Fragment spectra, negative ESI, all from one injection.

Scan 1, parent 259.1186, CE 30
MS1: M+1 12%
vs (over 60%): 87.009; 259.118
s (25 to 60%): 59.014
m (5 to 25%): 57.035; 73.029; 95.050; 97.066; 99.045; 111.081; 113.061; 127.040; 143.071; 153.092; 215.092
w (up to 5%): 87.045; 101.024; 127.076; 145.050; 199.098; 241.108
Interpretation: Composition C12H19O6-; not identified further. Confidence 1.00. Retention 7.0 min.

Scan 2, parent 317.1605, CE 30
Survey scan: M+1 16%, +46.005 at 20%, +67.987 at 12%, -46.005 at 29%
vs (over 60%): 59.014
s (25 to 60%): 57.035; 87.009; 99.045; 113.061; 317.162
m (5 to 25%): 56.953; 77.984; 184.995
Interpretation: Composition C15H25O7-; not identified further. Confidence 0.92. Retention 7.0 min.

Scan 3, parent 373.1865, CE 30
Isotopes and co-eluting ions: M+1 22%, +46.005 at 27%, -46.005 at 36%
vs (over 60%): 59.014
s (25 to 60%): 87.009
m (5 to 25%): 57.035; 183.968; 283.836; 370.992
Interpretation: Composition C18H29O8-; not identified further. Confidence 0.98. Retention 7.0 min.

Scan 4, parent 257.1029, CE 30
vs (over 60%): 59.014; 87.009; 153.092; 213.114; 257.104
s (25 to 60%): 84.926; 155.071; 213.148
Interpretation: Composition C12H17O6-; not identified further. Confidence 0.97. Retention 7.0 min.

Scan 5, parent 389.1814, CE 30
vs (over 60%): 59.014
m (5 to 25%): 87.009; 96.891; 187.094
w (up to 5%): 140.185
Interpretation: Composition C18H29O9-; not identified further. Confidence 0.96. Retention 7.0 min.

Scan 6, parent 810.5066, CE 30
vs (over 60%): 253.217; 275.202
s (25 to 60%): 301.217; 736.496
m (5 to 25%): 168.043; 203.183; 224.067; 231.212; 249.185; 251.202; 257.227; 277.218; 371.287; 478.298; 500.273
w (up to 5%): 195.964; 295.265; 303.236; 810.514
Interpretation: Ion C47H73NO8P-, likely [M-H]- of C47H74NO8P; structure open. Class: Glycerophospholipids. Confidence 0.96. Retention 7.0 min.
Structure candidates for C47H74NO8P [M-H]-, most likely first: CCC=CCC=CCC=CCC=CCC=CCCCC(=O)OCC(COP(=O)(O)OCCN(C)C)OC(=O)CCCC=CCC=CCC=CCC=CCC=CCC: 30%; CCC=CCC=CCC=CCC=CCC=CCC=CCCC(=O)OC(COC(=O)CCCCC=CCC=CCC=CCC=CCC)COP(=O)(O)OCCN(C)C: 5%; CCC=CCC=CCC=CCC=CCC=CCC=CCCC(=O)OCC(COP(=O)(O)OCCN(C)C)OC(=O)CCCCC=CCC=CCC=CCC=CCC: 4%; not listed: 61%

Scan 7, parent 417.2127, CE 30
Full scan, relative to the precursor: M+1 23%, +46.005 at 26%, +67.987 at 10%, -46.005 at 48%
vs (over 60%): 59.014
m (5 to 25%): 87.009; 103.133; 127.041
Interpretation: Composition C20H33O9-; not identified further. Confidence 0.97. Retention 7.0 min.

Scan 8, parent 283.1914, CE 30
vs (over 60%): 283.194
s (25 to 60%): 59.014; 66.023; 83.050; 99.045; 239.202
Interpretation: Composition C16H27O4-; not identified further. Confidence 0.97. Retention 7.0 min.

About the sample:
Species: Caenorhabditis elegans
Mass spectrometer: Thermo Orbitrap ID-X Tribrid
Sample: material: whole worms (day 1 adults); time: day 1 adult; method: negative mode lipidomics, C18; genotype: wild type; medium: NGM plates with OP50, 51 mM NaCl; chromatography: Reversed phase; Thermo Accucore Vanquish C18+ UHPLC (100 x 2.1mm, 1.5um)
Data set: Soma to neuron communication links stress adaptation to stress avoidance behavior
